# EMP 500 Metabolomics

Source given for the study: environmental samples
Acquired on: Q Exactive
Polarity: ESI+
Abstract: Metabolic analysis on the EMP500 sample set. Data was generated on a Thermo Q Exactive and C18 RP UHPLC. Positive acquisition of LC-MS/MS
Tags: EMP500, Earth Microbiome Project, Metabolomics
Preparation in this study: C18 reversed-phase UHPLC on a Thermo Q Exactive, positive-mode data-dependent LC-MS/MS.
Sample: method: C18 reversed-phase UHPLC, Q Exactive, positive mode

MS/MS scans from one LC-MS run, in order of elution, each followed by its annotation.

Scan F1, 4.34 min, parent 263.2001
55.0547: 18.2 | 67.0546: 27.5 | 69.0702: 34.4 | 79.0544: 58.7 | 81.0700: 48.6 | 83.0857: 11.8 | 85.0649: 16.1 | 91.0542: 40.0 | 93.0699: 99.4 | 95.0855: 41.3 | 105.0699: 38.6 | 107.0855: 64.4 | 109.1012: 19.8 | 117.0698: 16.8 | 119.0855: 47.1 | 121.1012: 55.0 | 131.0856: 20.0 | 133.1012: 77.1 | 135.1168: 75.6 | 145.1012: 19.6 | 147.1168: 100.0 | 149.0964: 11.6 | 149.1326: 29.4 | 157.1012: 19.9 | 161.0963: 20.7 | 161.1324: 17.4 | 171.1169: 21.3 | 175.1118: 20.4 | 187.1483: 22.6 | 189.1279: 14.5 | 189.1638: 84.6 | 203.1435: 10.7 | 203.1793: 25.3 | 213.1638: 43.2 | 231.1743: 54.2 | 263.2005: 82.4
The ion is C17H27O2+.
Assigned peaks: 263.2005 precursor; 231.1743 C16H23O+ (loss of CH4O); 213.1638 C16H21+ (loss of CH6O2); 203.1793 C15H23+ (loss of C2H4O2); 203.1435 C14H19O+ (loss of C3H8O); 189.1638 C14H21+ (loss of C3H6O2); 189.1279 C13H17O+ (loss of C4H10O); 187.1483 C14H19+ (loss of C3H8O2); 175.1118 C12H15O+ (loss of C5H12O); 161.1324 C12H17+ (loss of C5H10O2); 161.0963 C11H13O+ (loss of C6H14O); 149.1326 C11H17+ (loss of C6H10O2); 149.0964 C10H13O+ (loss of C7H14O); 147.1168 C11H15+ (loss of C6H12O2); 145.1012 C11H13+ (loss of C6H14O2); 135.1168 C10H15+ (loss of C7H12O2); 133.1012 C10H13+ (loss of C7H14O2); 131.0856 C10H11+ (loss of C7H16O2); 121.1012 C9H13+ (loss of C8H14O2); 119.0855 C9H11+ (loss of C8H16O2); 117.0698 C9H9+ (loss of C8H18O2); 109.1012 C8H13+ (loss of C9H14O2); 107.0855 C8H11+ (loss of C9H16O2); 105.0699 C8H9+ (loss of C9H18O2); 95.0855 C7H11+ (loss of C10H16O2); 93.0699 C7H9+ (loss of C10H18O2); 91.0542 C7H7+ (loss of C10H20O2); 85.0649 C5H9O+ (loss of C12H18O); 83.0857 C6H11+ (loss of C11H16O2); 81.0700 C6H9+ (loss of C11H18O2); 79.0544 C6H7+ (loss of C11H20O2); 69.0702 C5H9+ (loss of C12H18O2); 67.0546 C5H7+ (loss of C12H20O2); 55.0547 C4H7+

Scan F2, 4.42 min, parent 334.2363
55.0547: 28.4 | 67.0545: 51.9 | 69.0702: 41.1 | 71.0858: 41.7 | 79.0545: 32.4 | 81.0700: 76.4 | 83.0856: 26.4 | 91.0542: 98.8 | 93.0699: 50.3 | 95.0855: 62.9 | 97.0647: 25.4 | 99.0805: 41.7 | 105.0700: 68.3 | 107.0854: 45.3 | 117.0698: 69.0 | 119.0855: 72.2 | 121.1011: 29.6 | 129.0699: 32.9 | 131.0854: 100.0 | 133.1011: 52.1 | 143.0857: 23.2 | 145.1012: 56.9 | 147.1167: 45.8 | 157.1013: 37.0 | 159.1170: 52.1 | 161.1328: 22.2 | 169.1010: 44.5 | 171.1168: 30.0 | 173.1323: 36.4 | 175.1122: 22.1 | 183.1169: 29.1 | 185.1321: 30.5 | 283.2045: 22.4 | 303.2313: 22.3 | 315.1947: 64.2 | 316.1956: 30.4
The ion is C20H32NO3+.
Assigned peaks: 185.1321 C14H17+ (loss of C6H15NO3); 183.1169 C14H15+ (loss of C6H17NO3); 175.1122 C12H15O+ (loss of C8H17NO2); 173.1323 C13H17+ (loss of C7H15NO3); 171.1168 C13H15+ (loss of C7H17NO3); 169.1010 C13H13+ (loss of C7H19NO3); 161.1328 C12H17+ (loss of C8H15NO3); 159.1170 C12H15+ (loss of C8H17NO3); 157.1013 C12H13+ (loss of C8H19NO3); 147.1167 C11H15+ (loss of C9H17NO3); 145.1012 C11H13+ (loss of C9H19NO3); 143.0857 C11H11+ (loss of C9H21NO3); 133.1011 C10H13+; 131.0854 C10H11+; 129.0699 C10H9+; 121.1011 C9H13+; 119.0855 C9H11+; 117.0698 C9H9+; 107.0854 C8H11+; 105.0700 C8H9+; 99.0805 C6H11O+; 97.0647 C6H9O+; 95.0855 C7H11+; 93.0699 C7H9+; 91.0542 C7H7+; 83.0856 C6H11+; 81.0700 C6H9+; 79.0545 C6H7+; 71.0858 C5H11+; 69.0702 C5H9+; 67.0545 C5H7+; 55.0547 C4H7+

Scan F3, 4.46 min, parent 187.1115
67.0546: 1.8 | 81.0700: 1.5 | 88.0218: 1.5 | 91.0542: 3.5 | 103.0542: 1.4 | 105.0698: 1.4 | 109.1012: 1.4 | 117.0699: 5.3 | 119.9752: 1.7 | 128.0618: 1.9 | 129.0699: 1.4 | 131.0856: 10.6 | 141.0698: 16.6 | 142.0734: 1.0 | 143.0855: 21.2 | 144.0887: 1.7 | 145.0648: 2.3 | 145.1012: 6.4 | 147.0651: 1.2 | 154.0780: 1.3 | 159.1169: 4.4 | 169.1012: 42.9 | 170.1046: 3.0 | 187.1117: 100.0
The ion is C13H15O+.
Assigned peaks: 187.1117 precursor; 169.1012 C13H13+ (loss of H2O); 159.1169 C12H15+ (loss of CO); 145.1012 C11H13+ (loss of C2H2O); 145.0648 C10H9O+ (loss of C3H6); 143.0855 C11H11+ (loss of C2H4O); 141.0698 C11H9+ (loss of C2H6O); 131.0856 C10H11+ (loss of C3H4O); 117.0699 C9H9+ (loss of C4H6O); 91.0542 C7H7+ (loss of C6H8O); 67.0546 C5H7+ (loss of C8H8O)

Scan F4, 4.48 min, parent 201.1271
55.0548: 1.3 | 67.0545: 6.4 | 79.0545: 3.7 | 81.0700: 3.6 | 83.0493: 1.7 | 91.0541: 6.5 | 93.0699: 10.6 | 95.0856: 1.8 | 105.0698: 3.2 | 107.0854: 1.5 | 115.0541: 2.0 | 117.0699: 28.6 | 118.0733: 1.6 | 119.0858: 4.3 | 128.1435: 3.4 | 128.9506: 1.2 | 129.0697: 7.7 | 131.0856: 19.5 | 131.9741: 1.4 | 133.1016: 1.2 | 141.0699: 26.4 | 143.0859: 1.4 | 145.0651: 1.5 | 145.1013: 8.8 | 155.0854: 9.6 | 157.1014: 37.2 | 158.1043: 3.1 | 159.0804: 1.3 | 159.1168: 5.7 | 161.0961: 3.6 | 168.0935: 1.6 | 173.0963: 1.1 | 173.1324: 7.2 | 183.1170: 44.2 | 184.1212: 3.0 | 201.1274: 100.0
The ion is C14H17O+.
Assigned peaks: 201.1274 precursor; 183.1170 C14H15+ (loss of H2O); 173.1324 C13H17+ (loss of CO); 161.0961 C11H13O+ (loss of C3H4); 159.1168 C12H15+ (loss of C2H2O); 157.1014 C12H13+ (loss of C2H4O); 155.0854 C12H11+ (loss of C2H6O); 145.1013 C11H13+ (loss of C3H4O); 141.0699 C11H9+ (loss of C3H8O); 131.0856 C10H11+ (loss of C4H6O); 129.0697 C10H9+ (loss of C4H8O); 119.0858 C9H11+ (loss of C5H6O); 117.0699 C9H9+ (loss of C5H8O); 115.0541 C9H7+ (loss of C5H10O); 105.0698 C8H9+ (loss of C6H8O); 95.0856 C7H11+ (loss of C7H6O); 93.0699 C7H9+ (loss of C7H8O); 91.0541 C7H7+ (loss of C7H10O); 81.0700 C6H9+ (loss of C8H8O); 79.0545 C6H7+ (loss of C8H10O); 67.0545 C5H7+ (loss of C9H10O)

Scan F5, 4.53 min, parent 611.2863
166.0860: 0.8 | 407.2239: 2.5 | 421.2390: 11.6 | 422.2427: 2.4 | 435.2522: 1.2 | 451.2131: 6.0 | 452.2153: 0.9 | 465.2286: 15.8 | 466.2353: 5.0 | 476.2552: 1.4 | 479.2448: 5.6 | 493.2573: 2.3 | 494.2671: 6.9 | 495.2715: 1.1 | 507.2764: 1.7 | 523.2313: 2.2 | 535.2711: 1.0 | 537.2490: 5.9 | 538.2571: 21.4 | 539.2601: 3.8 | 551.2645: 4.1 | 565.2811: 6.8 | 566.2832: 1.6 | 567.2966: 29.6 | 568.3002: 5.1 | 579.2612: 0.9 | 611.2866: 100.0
C35H39N4O6+; most likely C35H38N4O6 as [M+H]+. No structure assigned. Class: Tetrapyrroles and derivatives.
Candidates for C35H38N4O6 [M+H]+, with the chance of each: 0.06 CCC1=C(C)C2=NC1=CC1=NC(=C(CC(=O)OC)C3=NC(=CC4=NC(=C2)C(CC)=C4C)C(C)C3CCC(=O)O)C(C(=O)O)=C1C (in silico); 0.06 CCC1c2cc3[nH]c4c(c3C)C(=O)C(C(=O)O)c4c3nc(cc4[nH]c(cc(n2)C1C)c(C(C)=O)c4C)C(C)C3CCC(=O)OC; 0.88 something else
Assigned peaks: 611.2866 precursor; 567.2966 C34H39N4O4+ (loss of CO2); 565.2811 C34H37N4O4+ (loss of CH2O2); 551.2645 C33H35N4O4+ (loss of C2H4O2); 538.2571 C34H36NO5+ (loss of CH3N3O); 537.2490 C32H33N4O4+ (loss of C3H6O2); 523.2313 C31H31N4O4+ (loss of C4H8O2); 479.2448 C30H31N4O2+ (loss of C5H8O4); 476.2552 C28H34N3O4+ (loss of C7H5NO2); 465.2286 C29H29N4O2+ (loss of C6H10O4)

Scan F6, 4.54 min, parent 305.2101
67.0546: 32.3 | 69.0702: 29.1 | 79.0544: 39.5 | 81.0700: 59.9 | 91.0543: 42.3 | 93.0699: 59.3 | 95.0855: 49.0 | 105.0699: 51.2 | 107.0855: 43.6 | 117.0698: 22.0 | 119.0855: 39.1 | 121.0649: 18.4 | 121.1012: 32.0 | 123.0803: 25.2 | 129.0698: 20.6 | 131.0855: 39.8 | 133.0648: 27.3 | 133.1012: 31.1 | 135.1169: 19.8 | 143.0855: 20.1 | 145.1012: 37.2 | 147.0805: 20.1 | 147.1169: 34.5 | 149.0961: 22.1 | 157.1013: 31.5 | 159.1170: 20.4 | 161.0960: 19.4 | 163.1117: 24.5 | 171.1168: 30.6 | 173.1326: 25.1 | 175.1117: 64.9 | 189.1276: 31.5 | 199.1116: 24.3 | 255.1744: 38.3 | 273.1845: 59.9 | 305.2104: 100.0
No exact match. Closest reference: FA 18:4;O ([M+H-H2O]+ 275.2006), shifted by +30.0106 (+CH2O). (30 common, 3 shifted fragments) Ion formula C19H29O3+. Treat the relationship as a lead only.
Assigned peaks: 305.2104 precursor; 189.1276 C13H17O+ (loss of C6H12O2); 175.1117 C12H15O+ (loss of C7H14O2); 173.1326 C13H17+ (loss of C6H12O3); 171.1168 C13H15+ (loss of C6H14O3); 163.1117 C11H15O+ (loss of C8H14O2); 161.0960 C11H13O+ (loss of C8H16O2); 159.1170 C12H15+ (loss of C7H14O3); 157.1013 C12H13+ (loss of C7H16O3); 149.0961 C10H13O+ (loss of C9H16O2); 147.1169 C11H15+ (loss of C8H14O3); 147.0805 C10H11O+ (loss of C9H18O2); 145.1012 C11H13+ (loss of C8H16O3); 143.0855 C11H11+ (loss of C8H18O3); 135.1169 C10H15+ (loss of C9H14O3); 133.1012 C10H13+ (loss of C9H16O3); 131.0855 C10H11+ (loss of C9H18O3); 123.0803 C8H11O+ (loss of C11H18O2); 121.1012 C9H13+ (loss of C10H16O3); 121.0649 C8H9O+ (loss of C11H20O2); 119.0855 C9H11+ (loss of C10H18O3); 117.0698 C9H9+ (loss of C10H20O3); 107.0855 C8H11+ (loss of C11H18O3); 105.0699 C8H9+; 95.0855 C7H11+; 93.0699 C7H9+; 91.0543 C7H7+; 81.0700 C6H9+; 79.0544 C6H7+; 69.0702 C5H9+; 67.0546 C5H7+

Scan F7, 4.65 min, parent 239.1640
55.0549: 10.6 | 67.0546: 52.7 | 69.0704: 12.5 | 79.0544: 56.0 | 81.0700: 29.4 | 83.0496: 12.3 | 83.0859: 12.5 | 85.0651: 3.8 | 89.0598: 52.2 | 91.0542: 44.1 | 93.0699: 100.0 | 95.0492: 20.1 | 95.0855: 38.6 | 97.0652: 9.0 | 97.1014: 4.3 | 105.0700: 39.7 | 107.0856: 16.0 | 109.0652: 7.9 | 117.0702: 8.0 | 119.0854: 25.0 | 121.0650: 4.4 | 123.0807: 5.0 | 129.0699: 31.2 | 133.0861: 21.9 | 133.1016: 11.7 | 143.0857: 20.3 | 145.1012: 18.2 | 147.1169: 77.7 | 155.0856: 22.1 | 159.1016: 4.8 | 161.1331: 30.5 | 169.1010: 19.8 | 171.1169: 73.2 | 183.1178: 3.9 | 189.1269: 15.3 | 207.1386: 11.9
C14H23O3+; most likely C14H22O3 as [M+H]+. No structure assigned.
Assigned peaks: 207.1386 C13H19O2+ (loss of CH4O); 189.1269 C13H17O+ (loss of CH6O2); 171.1169 C13H15+ (loss of CH8O3); 169.1010 C13H13+ (loss of CH10O3); 161.1331 C12H17+ (loss of C2H6O3); 159.1016 C8H15O3+ (loss of C6H8); 155.0856 C12H11+ (loss of C2H12O3); 147.1169 C11H15+ (loss of C3H8O3); 145.1012 C11H13+ (loss of C3H10O3); 143.0857 C11H11+ (loss of C3H12O3); 133.1016 C10H13+ (loss of C4H10O3); 129.0699 C10H9+ (loss of C4H14O3); 123.0807 C8H11O+ (loss of C6H12O2); 121.0650 C8H9O+ (loss of C6H14O2); 119.0854 C9H11+ (loss of C5H12O3); 117.0702 C9H9+ (loss of C5H14O3); 109.0652 C7H9O+ (loss of C7H14O2); 107.0856 C8H11+ (loss of C6H12O3); 105.0700 C8H9+ (loss of C6H14O3); 97.1014 C7H13+ (loss of C7H10O3); 97.0652 C6H9O+ (loss of C8H14O2); 95.0855 C7H11+ (loss of C7H12O3); 95.0492 C6H7O+ (loss of C8H16O2); 93.0699 C7H9+ (loss of C7H14O3); 91.0542 C7H7+ (loss of C7H16O3); 83.0859 C6H11+ (loss of C8H12O3); 83.0496 C5H7O+ (loss of C9H16O2); 81.0700 C6H9+ (loss of C8H14O3); 79.0544 C6H7+ (loss of C8H16O3); 69.0704 C5H9+ (loss of C9H14O3); 67.0546 C5H7+ (loss of C9H16O3); 55.0549 C4H7+ (loss of C10H16O3)

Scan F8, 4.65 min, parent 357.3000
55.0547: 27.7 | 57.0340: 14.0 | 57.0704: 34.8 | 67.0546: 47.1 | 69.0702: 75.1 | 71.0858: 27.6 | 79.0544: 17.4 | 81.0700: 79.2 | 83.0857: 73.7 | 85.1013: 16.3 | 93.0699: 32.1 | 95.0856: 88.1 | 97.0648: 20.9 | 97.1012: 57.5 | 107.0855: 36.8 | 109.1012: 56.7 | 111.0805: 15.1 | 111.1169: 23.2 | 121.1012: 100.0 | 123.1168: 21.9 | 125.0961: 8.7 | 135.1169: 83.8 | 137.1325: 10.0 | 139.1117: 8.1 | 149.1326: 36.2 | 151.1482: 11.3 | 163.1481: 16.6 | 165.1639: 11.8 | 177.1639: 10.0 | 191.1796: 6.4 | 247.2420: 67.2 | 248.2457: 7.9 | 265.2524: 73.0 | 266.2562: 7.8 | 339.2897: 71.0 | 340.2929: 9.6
The ion is C21H41O4+. Class: Glycerolipids.
Assigned peaks: 339.2897 C21H39O3+ (loss of H2O); 265.2524 C18H33O+ (loss of C3H8O3); 247.2420 C18H31+ (loss of C3H10O4); 191.1796 C14H23+ (loss of C7H18O4); 177.1639 C13H21+ (loss of C8H20O4); 165.1639 C12H21+ (loss of C9H20O4); 163.1481 C12H19+ (loss of C9H22O4); 151.1482 C11H19+; 149.1326 C11H17+; 139.1117 C9H15O+; 137.1325 C10H17+; 135.1169 C10H15+; 125.0961 C8H13O+; 123.1168 C9H15+; 121.1012 C9H13+; 111.1169 C8H15+; 111.0805 C7H11O+; 109.1012 C8H13+; 107.0855 C8H11+; 97.1012 C7H13+; 97.0648 C6H9O+; 95.0856 C7H11+; 93.0699 C7H9+; 85.1013 C6H13+; 83.0857 C6H11+; 81.0700 C6H9+; 79.0544 C6H7+; 71.0858 C5H11+; 69.0702 C5H9+; 67.0546 C5H7+; 57.0704 C4H9+; 57.0340 C3H5O+; 55.0547 C4H7+

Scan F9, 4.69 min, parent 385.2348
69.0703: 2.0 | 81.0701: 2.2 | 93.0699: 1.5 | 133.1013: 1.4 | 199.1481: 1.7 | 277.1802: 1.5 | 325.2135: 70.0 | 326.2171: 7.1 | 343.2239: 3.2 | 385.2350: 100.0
Tentative composition C22H34NaO4+.
Assigned peaks: 385.2350 precursor; 343.2239 C20H32NaO3+ (loss of C2H2O); 325.2135 C20H30NaO2+ (loss of C2H4O2)

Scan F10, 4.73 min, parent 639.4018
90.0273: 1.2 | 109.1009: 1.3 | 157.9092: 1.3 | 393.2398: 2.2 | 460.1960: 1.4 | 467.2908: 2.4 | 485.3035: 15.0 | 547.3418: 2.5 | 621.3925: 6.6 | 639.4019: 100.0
C40H56NaO5+; most likely C40H56O5 as [M+Na]+. No structure assigned. Class: Prenol lipids.
Candidates for C40H56O5 [M+Na]+, with the chance of each: 0.27 Fucoxanthinol, CC(C=C=C1C(C)(C)CC(O)CC1(C)O)=CC=CC(C)=CC=CC=C(C)C=CC=C(C)C(=O)CC12OC1(C)CC(O)CC2(C)C; 0.03 Allenicmytiloxanthin, CC(C=C=C1C(C)(C)CC(O)CC1(C)O)=CC=CC(C)=CC=CC=C(C)C=CC=C(C)C(O)=CC(=O)C1(C)CC(O)CC1(C)C; 0.70 something else
Assigned peaks: 639.4019 precursor; 621.3925 C40H54NaO4+ (loss of H2O); 467.2908 C31H40NaO2+ (loss of C9H16O3); 393.2398 C24H34NaO3+; 109.1009 C8H13+

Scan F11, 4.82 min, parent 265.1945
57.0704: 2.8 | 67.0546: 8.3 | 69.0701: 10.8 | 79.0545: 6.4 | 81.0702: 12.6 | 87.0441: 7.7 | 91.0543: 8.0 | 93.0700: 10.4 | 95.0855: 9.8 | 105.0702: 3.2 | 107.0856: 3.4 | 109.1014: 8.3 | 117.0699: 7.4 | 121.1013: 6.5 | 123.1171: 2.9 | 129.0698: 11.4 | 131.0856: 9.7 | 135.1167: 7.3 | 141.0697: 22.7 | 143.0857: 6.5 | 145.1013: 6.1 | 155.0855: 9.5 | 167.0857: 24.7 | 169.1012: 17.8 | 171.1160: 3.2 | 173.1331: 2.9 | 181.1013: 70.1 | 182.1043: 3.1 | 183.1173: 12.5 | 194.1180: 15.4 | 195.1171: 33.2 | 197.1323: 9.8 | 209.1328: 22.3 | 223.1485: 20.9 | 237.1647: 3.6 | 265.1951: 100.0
The ion is C20H25+.
Assigned peaks: 265.1951 precursor; 237.1647 C18H21+ (loss of C2H4); 223.1485 C17H19+ (loss of C3H6); 209.1328 C16H17+ (loss of C4H8); 197.1323 C15H17+ (loss of C5H8); 195.1171 C15H15+ (loss of C5H10); 183.1173 C14H15+ (loss of C6H10); 181.1013 C14H13+ (loss of C6H12); 173.1331 C13H17+ (loss of C7H8); 171.1160 C13H15+ (loss of C7H10); 169.1012 C13H13+ (loss of C7H12); 167.0857 C13H11+ (loss of C7H14); 155.0855 C12H11+ (loss of C8H14); 145.1013 C11H13+ (loss of C9H12); 143.0857 C11H11+ (loss of C9H14); 141.0697 C11H9+ (loss of C9H16); 135.1167 C10H15+ (loss of C10H10); 131.0856 C10H11+ (loss of C10H14); 129.0698 C10H9+ (loss of C10H16); 123.1171 C9H15+ (loss of C11H10); 121.1013 C9H13+ (loss of C11H12); 117.0699 C9H9+ (loss of C11H16); 109.1014 C8H13+ (loss of C12H12); 107.0856 C8H11+ (loss of C12H14); 105.0702 C8H9+ (loss of C12H16); 95.0855 C7H11+ (loss of C13H14); 93.0700 C7H9+ (loss of C13H16); 91.0543 C7H7+ (loss of C13H18); 81.0702 C6H9+ (loss of C14H16); 79.0545 C6H7+ (loss of C14H18); 69.0701 C5H9+ (loss of C15H16); 67.0546 C5H7+ (loss of C15H18); 57.0704 C4H9+

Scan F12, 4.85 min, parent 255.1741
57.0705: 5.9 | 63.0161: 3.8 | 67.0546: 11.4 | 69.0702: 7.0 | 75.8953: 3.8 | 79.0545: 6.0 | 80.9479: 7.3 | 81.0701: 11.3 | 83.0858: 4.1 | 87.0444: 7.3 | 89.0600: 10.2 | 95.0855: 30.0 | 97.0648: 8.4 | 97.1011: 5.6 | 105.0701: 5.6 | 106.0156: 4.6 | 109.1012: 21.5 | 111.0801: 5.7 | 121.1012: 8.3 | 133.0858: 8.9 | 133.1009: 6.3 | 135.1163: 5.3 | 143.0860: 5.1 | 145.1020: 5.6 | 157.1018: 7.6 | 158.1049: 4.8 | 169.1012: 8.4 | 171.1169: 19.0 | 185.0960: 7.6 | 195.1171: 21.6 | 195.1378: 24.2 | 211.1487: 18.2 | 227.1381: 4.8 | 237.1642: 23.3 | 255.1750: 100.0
The ion is C18H23O+.
Assigned peaks: 255.1750 precursor; 237.1642 C18H21+ (loss of H2O); 211.1487 C16H19+ (loss of C2H4O); 195.1171 C15H15+ (loss of C3H8O); 185.0960 C13H13O+ (loss of C5H10); 171.1169 C13H15+ (loss of C5H8O); 169.1012 C13H13+ (loss of C5H10O); 157.1018 C12H13+ (loss of C6H10O); 145.1020 C11H13+ (loss of C7H10O); 143.0860 C11H11+ (loss of C7H12O); 135.1163 C10H15+ (loss of C8H8O); 133.1009 C10H13+ (loss of C8H10O); 121.1012 C9H13+ (loss of C9H10O); 111.0801 C7H11O+ (loss of C11H12); 109.1012 C8H13+ (loss of C10H10O); 105.0701 C8H9+ (loss of C10H14O); 97.1011 C7H13+ (loss of C11H10O); 97.0648 C6H9O+ (loss of C12H14); 95.0855 C7H11+ (loss of C11H12O); 83.0858 C6H11+ (loss of C12H12O); 81.0701 C6H9+ (loss of C12H14O); 79.0545 C6H7+ (loss of C12H16O); 69.0702 C5H9+ (loss of C13H14O); 67.0546 C5H7+ (loss of C13H16O); 57.0705 C4H9+ (loss of C14H14O)

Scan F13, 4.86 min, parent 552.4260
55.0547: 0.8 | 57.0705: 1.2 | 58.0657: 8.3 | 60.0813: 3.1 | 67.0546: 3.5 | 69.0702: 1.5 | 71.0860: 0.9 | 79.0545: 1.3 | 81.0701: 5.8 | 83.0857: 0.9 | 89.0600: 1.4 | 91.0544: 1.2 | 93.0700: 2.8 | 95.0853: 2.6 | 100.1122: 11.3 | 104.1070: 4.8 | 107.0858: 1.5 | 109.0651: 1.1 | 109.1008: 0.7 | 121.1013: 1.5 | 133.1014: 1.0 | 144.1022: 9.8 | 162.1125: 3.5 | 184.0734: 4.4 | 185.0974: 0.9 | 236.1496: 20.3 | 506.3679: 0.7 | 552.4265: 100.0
Lipid: LDGTS 22:3 (C32H57NO6, [M+H]+). Double-bond position and branching are not determined.
Assigned peaks: 552.4265 precursor; 236.1496 C10H22NO5+; 162.1125 C7H16NO3+; 144.1022 C7H14NO2+; 133.1014 C10H13+; 121.1013 C9H13+; 109.0651 C7H9O+; 107.0858 C8H11+; 100.1122 C6H14N+; 95.0853 C7H11+; 93.0700 C7H9+; 91.0544 C7H7+; 83.0857 C6H11+; 81.0701 C6H9+; 79.0545 C6H7+; 71.0860 C5H11+; 69.0702 C5H9+; 67.0546 C5H7+; 58.0657 C3H8N+; 57.0705 C4H9+

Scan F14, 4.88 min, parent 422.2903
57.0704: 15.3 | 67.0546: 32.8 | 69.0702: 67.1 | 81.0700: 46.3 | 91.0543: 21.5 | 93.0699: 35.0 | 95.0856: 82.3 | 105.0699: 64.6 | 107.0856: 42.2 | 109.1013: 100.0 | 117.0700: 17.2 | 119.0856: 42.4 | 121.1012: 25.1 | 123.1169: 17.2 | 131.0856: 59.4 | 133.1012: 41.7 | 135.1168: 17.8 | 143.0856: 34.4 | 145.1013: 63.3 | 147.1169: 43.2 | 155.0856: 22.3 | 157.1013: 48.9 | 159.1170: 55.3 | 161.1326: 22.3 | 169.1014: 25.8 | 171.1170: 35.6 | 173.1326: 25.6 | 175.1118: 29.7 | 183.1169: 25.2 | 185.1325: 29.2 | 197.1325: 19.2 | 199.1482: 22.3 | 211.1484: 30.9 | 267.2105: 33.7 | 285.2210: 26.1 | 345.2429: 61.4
C24H40NO5+; most likely C24H36O5 as [M+NH4]+. No structure assigned.
Assigned peaks: 345.2429 C22H33O3+ (loss of C2H7NO2); 285.2210 C20H29O+ (loss of C4H11NO4); 211.1484 C16H19+; 199.1482 C15H19+; 197.1325 C15H17+; 185.1325 C14H17+; 183.1169 C14H15+; 175.1118 C12H15O+; 173.1326 C13H17+; 171.1170 C13H15+; 169.1014 C13H13+; 161.1326 C12H17+; 159.1170 C12H15+; 157.1013 C12H13+; 155.0856 C12H11+; 147.1169 C11H15+; 145.1013 C11H13+; 143.0856 C11H11+; 135.1168 C10H15+; 133.1012 C10H13+; 131.0856 C10H11+; 123.1169 C9H15+; 121.1012 C9H13+; 119.0856 C9H11+; 117.0700 C9H9+; 109.1013 C8H13+; 107.0856 C8H11+; 105.0699 C8H9+; 95.0856 C7H11+; 93.0699 C7H9+; 91.0543 C7H7+; 81.0700 C6H9+; 69.0702 C5H9+; 67.0546 C5H7+; 57.0704 C4H9+

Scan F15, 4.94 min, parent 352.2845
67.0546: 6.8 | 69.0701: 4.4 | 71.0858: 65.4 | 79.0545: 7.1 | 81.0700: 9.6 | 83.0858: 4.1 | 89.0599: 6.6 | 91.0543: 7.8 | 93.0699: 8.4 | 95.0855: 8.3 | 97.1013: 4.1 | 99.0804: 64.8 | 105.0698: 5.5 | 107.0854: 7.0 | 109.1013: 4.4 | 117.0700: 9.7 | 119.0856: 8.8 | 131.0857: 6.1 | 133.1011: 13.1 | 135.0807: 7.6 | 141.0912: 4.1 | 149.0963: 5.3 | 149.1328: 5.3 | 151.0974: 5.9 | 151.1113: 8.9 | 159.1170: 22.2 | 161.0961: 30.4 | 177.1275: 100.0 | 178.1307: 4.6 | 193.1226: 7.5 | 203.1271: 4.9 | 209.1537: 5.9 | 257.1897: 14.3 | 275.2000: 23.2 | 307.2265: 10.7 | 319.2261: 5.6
Tentative composition C21H38NO3+.
Assigned peaks: 307.2265 C19H31O3+ (loss of C2H7N); 275.2000 C18H27O2+ (loss of C3H11NO); 257.1897 C18H25O+ (loss of C3H13NO2); 209.1537 C13H21O2+ (loss of C8H17NO); 193.1226 C12H17O2+ (loss of C9H21NO); 177.1275 C12H17O+ (loss of C9H21NO2); 161.0961 C11H13O+ (loss of C10H25NO2); 159.1170 C12H15+ (loss of C9H23NO3); 151.1113 C10H15O+; 149.1328 C11H17+; 149.0963 C10H13O+; 141.0912 C8H13O2+; 135.0807 C9H11O+; 133.1011 C10H13+; 131.0857 C10H11+; 119.0856 C9H11+; 117.0700 C9H9+; 109.1013 C8H13+; 107.0854 C8H11+; 105.0698 C8H9+; 99.0804 C6H11O+; 97.1013 C7H13+; 95.0855 C7H11+; 93.0699 C7H9+; 91.0543 C7H7+; 83.0858 C6H11+; 81.0700 C6H9+; 79.0545 C6H7+; 71.0858 C5H11+; 69.0701 C5H9+; 67.0546 C5H7+

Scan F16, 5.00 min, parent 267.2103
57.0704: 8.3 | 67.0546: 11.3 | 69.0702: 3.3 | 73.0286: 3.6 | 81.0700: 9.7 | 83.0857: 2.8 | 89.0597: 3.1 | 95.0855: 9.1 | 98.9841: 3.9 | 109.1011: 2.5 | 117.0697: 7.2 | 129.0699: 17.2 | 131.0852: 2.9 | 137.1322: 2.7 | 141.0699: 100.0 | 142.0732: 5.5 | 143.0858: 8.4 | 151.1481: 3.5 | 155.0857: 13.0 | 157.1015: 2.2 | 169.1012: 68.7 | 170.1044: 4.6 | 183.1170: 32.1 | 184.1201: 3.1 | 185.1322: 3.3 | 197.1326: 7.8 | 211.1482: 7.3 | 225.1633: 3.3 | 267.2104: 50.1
The ion is C20H27+.
Assigned peaks: 267.2104 precursor; 211.1482 C16H19+ (loss of C4H8); 197.1326 C15H17+ (loss of C5H10); 183.1170 C14H15+ (loss of C6H12); 169.1012 C13H13+ (loss of C7H14); 155.0857 C12H11+ (loss of C8H16); 143.0858 C11H11+ (loss of C9H16); 141.0699 C11H9+ (loss of C9H18); 129.0699 C10H9+ (loss of C10H18); 117.0697 C9H9+ (loss of C11H18); 95.0855 C7H11+ (loss of C13H16); 81.0700 C6H9+ (loss of C14H18); 67.0546 C5H7+; 57.0704 C4H9+

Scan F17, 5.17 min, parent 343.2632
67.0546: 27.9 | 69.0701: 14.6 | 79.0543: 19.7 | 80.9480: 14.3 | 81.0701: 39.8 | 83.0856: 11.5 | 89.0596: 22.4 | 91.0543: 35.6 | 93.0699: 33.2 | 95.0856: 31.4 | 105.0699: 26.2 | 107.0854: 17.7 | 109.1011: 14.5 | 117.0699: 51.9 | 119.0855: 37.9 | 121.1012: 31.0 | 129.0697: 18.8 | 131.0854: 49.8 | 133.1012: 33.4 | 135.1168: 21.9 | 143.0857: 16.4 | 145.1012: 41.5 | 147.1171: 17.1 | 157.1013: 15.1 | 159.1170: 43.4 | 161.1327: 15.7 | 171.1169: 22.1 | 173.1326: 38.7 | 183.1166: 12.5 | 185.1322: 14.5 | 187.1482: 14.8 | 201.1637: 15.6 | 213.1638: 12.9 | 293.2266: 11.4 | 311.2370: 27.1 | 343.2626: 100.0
The ion is C23H35O2+.
Assigned peaks: 343.2626 precursor; 311.2370 C22H31O+ (loss of CH4O); 293.2266 C22H29+ (loss of CH6O2); 213.1638 C16H21+ (loss of C7H14O2); 201.1637 C15H21+ (loss of C8H14O2); 187.1482 C14H19+ (loss of C9H16O2); 185.1322 C14H17+ (loss of C9H18O2); 183.1166 C14H15+ (loss of C9H20O2); 173.1326 C13H17+ (loss of C10H18O2); 171.1169 C13H15+ (loss of C10H20O2); 161.1327 C12H17+ (loss of C11H18O2); 159.1170 C12H15+ (loss of C11H20O2); 157.1013 C12H13+ (loss of C11H22O2); 147.1171 C11H15+ (loss of C12H20O2); 145.1012 C11H13+ (loss of C12H22O2); 143.0857 C11H11+; 135.1168 C10H15+; 133.1012 C10H13+; 131.0854 C10H11+; 129.0697 C10H9+; 121.1012 C9H13+; 119.0855 C9H11+; 117.0699 C9H9+; 109.1011 C8H13+; 107.0854 C8H11+; 105.0699 C8H9+; 95.0856 C7H11+; 93.0699 C7H9+; 91.0543 C7H7+; 83.0856 C6H11+; 81.0701 C6H9+; 79.0543 C6H7+; 69.0701 C5H9+; 67.0546 C5H7+

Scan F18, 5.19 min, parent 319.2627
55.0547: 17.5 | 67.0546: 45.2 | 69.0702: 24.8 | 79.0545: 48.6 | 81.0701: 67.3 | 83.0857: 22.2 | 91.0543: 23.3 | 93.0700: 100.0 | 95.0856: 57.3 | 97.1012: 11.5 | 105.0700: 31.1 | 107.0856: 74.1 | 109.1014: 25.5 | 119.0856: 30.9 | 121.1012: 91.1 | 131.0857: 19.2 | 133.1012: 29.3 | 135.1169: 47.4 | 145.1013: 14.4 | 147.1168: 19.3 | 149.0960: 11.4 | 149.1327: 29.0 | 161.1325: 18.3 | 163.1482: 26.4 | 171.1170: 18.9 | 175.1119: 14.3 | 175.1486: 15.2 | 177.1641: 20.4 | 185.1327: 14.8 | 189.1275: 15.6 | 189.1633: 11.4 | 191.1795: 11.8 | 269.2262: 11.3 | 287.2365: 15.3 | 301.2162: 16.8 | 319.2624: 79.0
The ion is C21H35O2+.
Assigned peaks: 319.2624 precursor; 287.2365 C20H31O+ (loss of CH4O); 269.2262 C20H29+ (loss of CH6O2); 191.1795 C14H23+ (loss of C7H12O2); 189.1633 C14H21+ (loss of C7H14O2); 189.1275 C13H17O+ (loss of C8H18O); 177.1641 C13H21+ (loss of C8H14O2); 175.1486 C13H19+ (loss of C8H16O2); 175.1119 C12H15O+ (loss of C9H20O); 171.1170 C13H15+ (loss of C8H20O2); 163.1482 C12H19+ (loss of C9H16O2); 161.1325 C12H17+ (loss of C9H18O2); 149.1327 C11H17+ (loss of C10H18O2); 149.0960 C10H13O+ (loss of C11H22O); 147.1168 C11H15+ (loss of C10H20O2); 145.1013 C11H13+ (loss of C10H22O2); 135.1169 C10H15+ (loss of C11H20O2); 133.1012 C10H13+ (loss of C11H22O2); 131.0857 C10H11+ (loss of C11H24O2); 121.1012 C9H13+ (loss of C12H22O2); 119.0856 C9H11+; 109.1014 C8H13+; 107.0856 C8H11+; 105.0700 C8H9+; 97.1012 C7H13+; 95.0856 C7H11+; 93.0700 C7H9+; 91.0543 C7H7+; 83.0857 C6H11+; 81.0701 C6H9+; 79.0545 C6H7+; 69.0702 C5H9+; 67.0546 C5H7+; 55.0547 C4H7+
